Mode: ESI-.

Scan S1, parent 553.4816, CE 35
(100.933,11), (115.920,8), (158.975,10), (271.226,41) C16H31O3-, (299.258,48) C18H35O3-, (445.182,9), (464.408,9), (553.482,100) C34H65O5- (precursor)
Assignment: C34H65O5-; most likely C34H66O5 as [M-H]-. No structure assigned. Estimated probability 0.95. RT 224 s.
Structure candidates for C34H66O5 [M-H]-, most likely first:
- 11-(11-hydroxyhexadecanoyloxy)octadecanoic acid, CCCCCCCC(CCCCCCCCCC(=O)O)OC(=O)CCCCCCCCCC(O)CCCCC, p=0.15
- 16-(18-hydroxyoctadecanoyloxy)hexadecanoic acid, O=C(O)CCCCCCCCCCCCCCCOC(=O)CCCCCCCCCCCCCCCCCO, p=0.09
- CCCCCCCCCCCCCCCCC(OC(=O)CCCCCCCCCCCCCCCO)C(=O)O (in silico), p=0.03
- not listed, p=0.73

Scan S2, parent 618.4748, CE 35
(124.152,2), (133.027,2), (145.088,2), (209.828,2), (334.061,2), (350.235,23) C17H36NO4S-, (392.246,9) C19H38NO5S-, (480.295,3), (482.298,6), (572.346,4), (618.475,100) C34H68NO6S- (precursor)
Assignment: Ion formula C34H68NO6S-; adduct and structure open. Estimated probability 0.99. RT 232 s.

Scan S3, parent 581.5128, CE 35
(281.247,14) C18H33O2-, (299.258,100) C18H35O3-, (581.513,91) C36H69O5- (precursor)
Assignment: C36H69O5-; most likely C36H70O5 as [M-H]-. No structure assigned. Likely class: Fatty Acyls. Estimated probability 0.97. RT 277 s.
Structure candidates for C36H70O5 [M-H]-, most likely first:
- 12-(12-hydroxyoctadecanoyloxy)octadecanoic acid, CCCCCCC(O)CCCCCCCCCCC(=O)OC(CCCCCC)CCCCCCCCCCC(=O)O, p=0.07
- 12-(7-hydroxyoctadecanoyloxy)octadecanoic acid, CCCCCCCCCCCC(O)CCCCCC(=O)OC(CCCCCC)CCCCCCCCCCC(=O)O, p=0.04
- not listed, p=0.89

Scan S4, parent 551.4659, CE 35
(136.182,31), (142.909,30), (245.280,36), (255.232,92) C16H31O2-, (295.226,60) C18H31O3-, (313.237,94) C18H33O4-, (395.318,36) C24H43O4-, (551.466,100) C34H63O5- (precursor)
Assignment: Ion formula C34H63O5-; adduct and structure open. Estimated probability 0.93. RT 337 s.

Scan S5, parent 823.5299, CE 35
(182.983,10) C7H4O4P-, (241.011,15), (255.231,25) C16H31O2-, (269.247,23) C17H33O2-, (340.183,12), (354.379,11), (558.419,12), (577.924,12), (785.793,14), (813.794,13), (823.531,100) C42H80O13P- (precursor)
Assignment: Level 3: PI 16:0_17:0 | C42H81O13P | [M-H]-. RT 355 s.

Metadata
Source: Homo sapiens
Acquired on: Obitrap ID-X Tribrid
Study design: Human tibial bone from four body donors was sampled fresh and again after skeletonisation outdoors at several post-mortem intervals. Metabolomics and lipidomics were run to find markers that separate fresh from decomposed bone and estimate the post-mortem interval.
Decomposition stage: Skeletonised
Time: 790 days post-mortem
Material: tibial bone
Clinical group: deceased body donor
Method: HILIC, negative ESI, metabolomics
Title: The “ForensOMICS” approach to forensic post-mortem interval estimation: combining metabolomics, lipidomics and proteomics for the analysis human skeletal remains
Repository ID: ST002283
